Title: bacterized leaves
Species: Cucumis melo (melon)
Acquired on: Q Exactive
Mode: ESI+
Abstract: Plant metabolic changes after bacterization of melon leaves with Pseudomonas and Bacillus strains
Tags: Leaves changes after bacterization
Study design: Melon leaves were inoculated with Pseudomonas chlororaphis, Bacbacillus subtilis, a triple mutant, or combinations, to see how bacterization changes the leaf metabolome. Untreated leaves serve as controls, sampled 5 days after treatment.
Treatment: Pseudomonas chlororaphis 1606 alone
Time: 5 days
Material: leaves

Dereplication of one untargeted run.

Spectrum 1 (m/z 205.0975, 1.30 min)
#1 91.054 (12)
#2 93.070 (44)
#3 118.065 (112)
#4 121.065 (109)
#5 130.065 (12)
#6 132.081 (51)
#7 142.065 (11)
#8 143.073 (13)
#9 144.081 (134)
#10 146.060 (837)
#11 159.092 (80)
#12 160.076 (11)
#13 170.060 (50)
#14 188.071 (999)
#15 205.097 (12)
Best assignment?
Neutral formula C11H12N2O2 ([M+H]+); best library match Tryptophan, SMILES NC(Cc1c[nH]c2ccccc12)C(=O)O. The isomer O=C(O)CNCc1c[nH]c2ccccc12 fits about as well.
Peak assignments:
- 205.097 = C11H13N2O2+ precursor
- 188.071 = C11H10NO2+ loss of NH3
- 170.060 = C11H8NO+ loss of H2O + NH3
- 160.076 = C10H10NO+ loss of CH3NO
- 159.092 = C10H11N2+ loss of CH2O2
- 146.060 = C9H8NO+ loss of C2H5NO
- 144.081 = C10H10N+ loss of CH3NO2
- 142.065 = C10H8N+ loss of CH5NO2
- 132.081 = C9H10N+ loss of C2H3NO2
- 130.065 = C9H8N+ loss of C2H5NO2
- 118.065 = C8H8N+ loss of C3H5NO2

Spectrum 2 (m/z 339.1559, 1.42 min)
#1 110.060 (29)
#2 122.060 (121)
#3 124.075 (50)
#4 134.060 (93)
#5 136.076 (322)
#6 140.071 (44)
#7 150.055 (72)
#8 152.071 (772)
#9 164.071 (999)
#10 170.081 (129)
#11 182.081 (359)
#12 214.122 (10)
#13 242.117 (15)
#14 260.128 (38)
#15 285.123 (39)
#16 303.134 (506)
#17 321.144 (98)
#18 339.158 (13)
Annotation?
Ion formula C16H23N2O6+; adduct and structure open.
Peak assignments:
- 339.158 = C16H23N2O6+ precursor
- 321.144 = C16H21N2O5+ loss of H2O
- 303.134 = C16H19N2O4+ loss of 2 H2O
- 182.081 = C9H12NO3+ loss of C7H11NO3
- 170.081 = C8H12NO3+ loss of C8H11NO3
- 164.071 = C9H10NO2+ loss of C7H13NO4
- 152.071 = C8H10NO2+ loss of C8H13NO4
- 150.055 = C8H8NO2+ loss of C8H15NO4
- 140.071 = C7H10NO2+ loss of C9H13NO4
- 136.076 = C8H10NO+
- 134.060 = C8H8NO+
- 124.075 = C7H10NO+
- 122.060 = C7H8NO+

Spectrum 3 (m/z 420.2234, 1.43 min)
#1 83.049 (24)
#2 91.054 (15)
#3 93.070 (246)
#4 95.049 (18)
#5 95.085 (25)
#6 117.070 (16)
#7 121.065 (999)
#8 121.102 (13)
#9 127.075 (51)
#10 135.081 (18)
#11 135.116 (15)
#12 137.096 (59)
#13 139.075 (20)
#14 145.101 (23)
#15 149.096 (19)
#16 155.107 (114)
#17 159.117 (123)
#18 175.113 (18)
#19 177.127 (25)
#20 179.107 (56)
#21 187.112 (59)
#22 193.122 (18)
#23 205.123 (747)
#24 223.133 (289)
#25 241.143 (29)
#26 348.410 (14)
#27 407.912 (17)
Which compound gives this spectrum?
Likely formula C19H30O9 ([M+NH4]+, ion C19H34NO9+).
Peak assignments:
- 223.133 = C13H19O3+ loss of C6H15NO6
- 205.123 = C13H17O2+
- 187.112 = C13H15O+
- 179.107 = C11H15O2+
- 159.117 = C12H15+
- 155.107 = C9H15O2+
- 137.096 = C9H13O+
- 127.075 = C7H11O2+
- 121.065 = C8H9O+
- 93.070 = C7H9+

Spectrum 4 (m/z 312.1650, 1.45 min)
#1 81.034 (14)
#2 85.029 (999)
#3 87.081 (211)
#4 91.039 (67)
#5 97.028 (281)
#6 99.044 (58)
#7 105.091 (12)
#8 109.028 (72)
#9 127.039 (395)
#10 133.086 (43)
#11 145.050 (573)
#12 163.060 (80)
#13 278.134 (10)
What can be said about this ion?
Likely formula C12H22O8 ([M+NH4]+, ion C12H26NO8+).
Peak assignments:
- 163.060 = C6H11O5+ loss of C6H15NO3
- 145.050 = C6H9O4+ loss of C6H17NO4
- 133.086 = C6H13O3+ loss of C6H13NO5
- 127.039 = C6H7O3+ loss of C6H19NO5
- 109.028 = C6H5O2+
- 99.044 = C5H7O2+
- 97.028 = C5H5O2+
- 91.039 = C3H7O3+
- 87.081 = C5H11O+
- 85.029 = C4H5O2+

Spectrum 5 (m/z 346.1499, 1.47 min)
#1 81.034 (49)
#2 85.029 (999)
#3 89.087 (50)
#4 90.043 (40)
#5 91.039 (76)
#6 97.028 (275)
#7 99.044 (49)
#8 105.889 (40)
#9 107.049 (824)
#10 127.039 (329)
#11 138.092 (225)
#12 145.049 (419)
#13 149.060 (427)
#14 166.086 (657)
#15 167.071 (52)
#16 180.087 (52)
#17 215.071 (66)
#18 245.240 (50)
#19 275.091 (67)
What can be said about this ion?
Ion formula C15H24NO8+; adduct and structure open.
Peak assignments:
- 275.091 = C15H15O5+ loss of H9NO3
- 215.071 = C13H11O3+ loss of C2H13NO5
- 180.087 = C6H14NO5+ loss of C9H10O3
- 167.071 = C9H11O3+ loss of C6H13NO5
- 166.086 = C9H12NO2+ loss of C6H12O6
- 149.060 = C9H9O2+ loss of C6H15NO6
- 145.049 = C6H9O4+
- 127.039 = C6H7O3+
- 107.049 = C7H7O+
- 99.044 = C5H7O2+
- 97.028 = C5H5O2+
- 91.039 = C3H7O3+
- 85.029 = C4H5O2+
- 81.034 = C5H5O+
